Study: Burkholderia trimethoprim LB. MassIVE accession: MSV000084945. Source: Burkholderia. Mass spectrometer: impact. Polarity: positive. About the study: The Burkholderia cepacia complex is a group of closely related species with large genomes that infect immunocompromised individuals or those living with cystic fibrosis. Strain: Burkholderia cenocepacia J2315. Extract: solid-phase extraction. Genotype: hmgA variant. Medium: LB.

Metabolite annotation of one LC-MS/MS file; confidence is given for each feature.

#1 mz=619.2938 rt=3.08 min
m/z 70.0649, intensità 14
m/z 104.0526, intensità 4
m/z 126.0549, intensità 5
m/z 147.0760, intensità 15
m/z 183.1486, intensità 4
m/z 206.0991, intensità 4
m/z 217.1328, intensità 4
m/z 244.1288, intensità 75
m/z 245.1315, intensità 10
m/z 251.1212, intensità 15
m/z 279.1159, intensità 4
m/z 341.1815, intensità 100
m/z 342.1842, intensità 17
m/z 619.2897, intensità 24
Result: C29H43N6O7S+; most likely C29H42N6O7S as [M+H]+. No structure assigned. Class: Polypeptides. (p = 0.93).
Peak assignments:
m/z 619.2897 precursor
m/z 341.1815 C15H25N4O5+
m/z 251.1212 C13H19N2OS+
m/z 244.1288 C10H18N3O4+
m/z 206.0991 C12H16NS+
m/z 183.1486 C10H19N2O+
m/z 147.0760 C5H11N2O3+
m/z 126.0549 C6H8NO2+
m/z 104.0526 C4H10NS+
m/z 70.0649 C4H8N+
Possible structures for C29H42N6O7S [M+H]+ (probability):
CSCCC(N)C(=O)NC(Cc1ccccc1)C(=O)N1CCCC1C(=O)N1CCCC1C(=O)NC(CCC(N)=O)C(=O)O (in silico) 0.22
other 0.78

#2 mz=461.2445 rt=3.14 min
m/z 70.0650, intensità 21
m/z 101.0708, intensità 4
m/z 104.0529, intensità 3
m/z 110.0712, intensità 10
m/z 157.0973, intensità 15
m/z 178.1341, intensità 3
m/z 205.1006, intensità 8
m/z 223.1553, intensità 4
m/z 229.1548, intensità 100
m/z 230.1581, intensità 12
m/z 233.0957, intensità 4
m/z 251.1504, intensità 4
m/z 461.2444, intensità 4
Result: Composition C20H37N4O6S+; not identified further. Class: Carboxylic acids and derivatives. (p = 1.00).
Peak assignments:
m/z 461.2444 precursor
m/z 251.1504 C12H19N4O2+
m/z 229.1548 C11H21N2O3+
m/z 157.0973 C7H13N2O2+
m/z 110.0712 C5H8N3+
m/z 70.0650 C4H8N+

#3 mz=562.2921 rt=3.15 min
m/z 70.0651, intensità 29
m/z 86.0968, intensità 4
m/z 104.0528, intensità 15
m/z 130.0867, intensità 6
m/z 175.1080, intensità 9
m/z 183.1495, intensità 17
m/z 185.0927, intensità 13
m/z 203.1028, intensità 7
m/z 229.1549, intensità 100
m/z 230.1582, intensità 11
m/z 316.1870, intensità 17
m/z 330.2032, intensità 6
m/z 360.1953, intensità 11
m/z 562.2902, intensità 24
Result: C24H44N5O8S+; most likely C24H43N5O8S as [M+H]+. No structure assigned. (p = 0.93).
Peak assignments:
m/z 562.2902 precursor
m/z 360.1953 C16H30N3O4S+
m/z 330.2032 C15H28N3O5+
m/z 316.1870 C14H26N3O5+
m/z 229.1549 C11H21N2O3+
m/z 203.1028 C8H15N2O4+
m/z 185.0927 C8H13N2O3+
m/z 183.1495 C10H19N2O+
m/z 175.1080 C7H15N2O3+
m/z 130.0867 C6H12NO2+
m/z 104.0528 C4H10NS+
m/z 86.0968 C5H12N+
m/z 70.0651 C4H8N+

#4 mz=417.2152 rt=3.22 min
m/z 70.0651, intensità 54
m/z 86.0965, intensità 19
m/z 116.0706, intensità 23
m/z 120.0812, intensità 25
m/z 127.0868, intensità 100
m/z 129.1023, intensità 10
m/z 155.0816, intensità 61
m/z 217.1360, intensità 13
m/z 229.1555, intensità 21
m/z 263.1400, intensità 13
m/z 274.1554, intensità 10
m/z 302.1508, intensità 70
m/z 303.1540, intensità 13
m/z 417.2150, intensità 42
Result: C21H29N4O5+; most likely C21H28N4O5 as [M+H]+. No structure assigned. (p = 0.92).
Peak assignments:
m/z 417.2150 precursor
m/z 274.1554 C15H20N3O2+
m/z 229.1555 C11H21N2O3+
m/z 155.0816 C7H11N2O2+
m/z 129.1023 C6H13N2O+
m/z 127.0868 C6H11N2O+
m/z 120.0812 C8H10N+
m/z 116.0706 C5H10NO2+
m/z 86.0965 C5H12N+
m/z 70.0651 C4H8N+
Possible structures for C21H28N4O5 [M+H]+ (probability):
NCC(=O)N1CCCC1C(=O)NC(Cc1ccccc1)C(=O)N1CCCC1C(=O)O (in silico) 0.19
other 0.81

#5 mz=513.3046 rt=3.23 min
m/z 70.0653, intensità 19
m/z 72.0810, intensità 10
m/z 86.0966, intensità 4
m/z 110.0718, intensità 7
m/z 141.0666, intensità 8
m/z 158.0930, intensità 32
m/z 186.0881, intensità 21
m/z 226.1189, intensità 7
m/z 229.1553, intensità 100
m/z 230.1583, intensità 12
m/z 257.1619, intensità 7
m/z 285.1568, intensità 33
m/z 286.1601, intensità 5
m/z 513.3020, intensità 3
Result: C23H41N6O7+; most likely C23H40N6O7 as [M+H]+. No structure assigned. (p = 0.94).
Peak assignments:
m/z 513.3020 precursor
m/z 285.1568 C14H23NO5+•
m/z 229.1553 C11H21N2O3+
m/z 226.1189 C10H16N3O3+
m/z 186.0881 C7H12N3O3+
m/z 158.0930 C6H12N3O2+
m/z 141.0666 C6H9N2O2+
m/z 110.0718 C5H8N3+
m/z 86.0966 C5H12N+
m/z 72.0810 C4H10N+
m/z 70.0653 C4H8N+
Possible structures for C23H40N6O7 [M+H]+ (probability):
CCC(C)C(NC(=O)C1CCCN1C(=O)C(NC(=O)C(C)NC(=O)C(N)CC(N)=O)C(C)C)C(=O)O (in silico) 0.10
CC(C)CC(NC(=O)C1CCCN1C(=O)C(NC(=O)C(C)NC(=O)C(N)CC(N)=O)C(C)C)C(=O)O (in silico) 0.04
other 0.86

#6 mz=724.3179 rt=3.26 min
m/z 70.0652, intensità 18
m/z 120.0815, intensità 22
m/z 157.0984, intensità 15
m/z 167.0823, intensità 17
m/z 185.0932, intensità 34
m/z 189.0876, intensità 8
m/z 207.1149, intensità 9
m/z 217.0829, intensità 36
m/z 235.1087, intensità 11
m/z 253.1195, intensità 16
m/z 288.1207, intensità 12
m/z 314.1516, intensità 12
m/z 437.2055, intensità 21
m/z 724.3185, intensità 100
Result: C31H46N7O13+; most likely C31H45N7O13 as [M+H]+. No structure assigned. Class: Polypeptides. (p = 0.91).
Peak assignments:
m/z 724.3185 precursor
m/z 288.1207 C12H14N7O2+
m/z 253.1195 C13H13N6+
m/z 217.0829 C9H9N6O+
m/z 167.0823 C8H11N2O2+
m/z 120.0815 C8H10N+
m/z 70.0652 C4H8N+
Possible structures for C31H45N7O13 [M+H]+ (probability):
CC(NC(=O)C(CC(=O)O)NC(=O)C(N)C(C)O)C(=O)N1CCCC1C(=O)NC(CO)C(=O)NC(Cc1ccccc1)C(=O)NC(CO)C(=O)O (in silico) 0.20
other 0.80

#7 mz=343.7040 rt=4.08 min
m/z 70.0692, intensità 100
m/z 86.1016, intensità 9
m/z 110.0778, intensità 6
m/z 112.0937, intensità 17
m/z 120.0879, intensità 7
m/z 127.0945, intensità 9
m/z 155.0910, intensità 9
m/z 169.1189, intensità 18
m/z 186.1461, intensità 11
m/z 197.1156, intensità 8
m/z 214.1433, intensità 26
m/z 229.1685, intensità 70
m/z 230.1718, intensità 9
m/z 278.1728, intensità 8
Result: No annotation.

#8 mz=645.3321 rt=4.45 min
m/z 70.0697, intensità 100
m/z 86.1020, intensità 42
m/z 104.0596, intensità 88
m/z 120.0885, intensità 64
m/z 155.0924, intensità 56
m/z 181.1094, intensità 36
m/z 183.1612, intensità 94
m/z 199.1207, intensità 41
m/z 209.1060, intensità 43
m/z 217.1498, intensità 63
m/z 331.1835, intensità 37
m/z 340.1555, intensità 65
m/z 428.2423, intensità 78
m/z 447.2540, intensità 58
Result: Unassigned.

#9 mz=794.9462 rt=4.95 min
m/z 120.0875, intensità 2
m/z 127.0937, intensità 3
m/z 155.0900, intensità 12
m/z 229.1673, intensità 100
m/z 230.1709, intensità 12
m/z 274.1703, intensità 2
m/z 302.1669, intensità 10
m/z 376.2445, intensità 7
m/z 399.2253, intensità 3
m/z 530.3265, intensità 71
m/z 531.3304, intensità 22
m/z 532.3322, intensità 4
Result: Unknown.

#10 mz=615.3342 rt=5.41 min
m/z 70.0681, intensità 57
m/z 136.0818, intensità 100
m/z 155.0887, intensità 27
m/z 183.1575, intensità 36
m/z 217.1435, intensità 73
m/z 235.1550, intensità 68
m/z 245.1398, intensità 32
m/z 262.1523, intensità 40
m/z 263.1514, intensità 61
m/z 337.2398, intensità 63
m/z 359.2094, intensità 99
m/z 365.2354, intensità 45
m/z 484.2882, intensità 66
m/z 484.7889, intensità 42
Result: Not annotated.

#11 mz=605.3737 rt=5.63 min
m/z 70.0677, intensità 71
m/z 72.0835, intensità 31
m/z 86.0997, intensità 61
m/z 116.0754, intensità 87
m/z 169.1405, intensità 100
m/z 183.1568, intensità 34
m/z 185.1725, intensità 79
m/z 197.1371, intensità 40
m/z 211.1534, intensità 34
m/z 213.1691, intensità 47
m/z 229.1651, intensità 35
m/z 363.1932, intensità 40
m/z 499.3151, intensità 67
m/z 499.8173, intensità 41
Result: No annotation.

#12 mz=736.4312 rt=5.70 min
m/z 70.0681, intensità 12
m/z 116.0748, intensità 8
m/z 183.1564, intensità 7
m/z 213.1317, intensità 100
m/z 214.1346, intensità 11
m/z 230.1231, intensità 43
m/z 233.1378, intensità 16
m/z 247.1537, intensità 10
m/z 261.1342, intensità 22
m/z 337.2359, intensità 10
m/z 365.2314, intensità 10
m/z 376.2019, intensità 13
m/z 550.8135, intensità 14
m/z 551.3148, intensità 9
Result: No annotation.
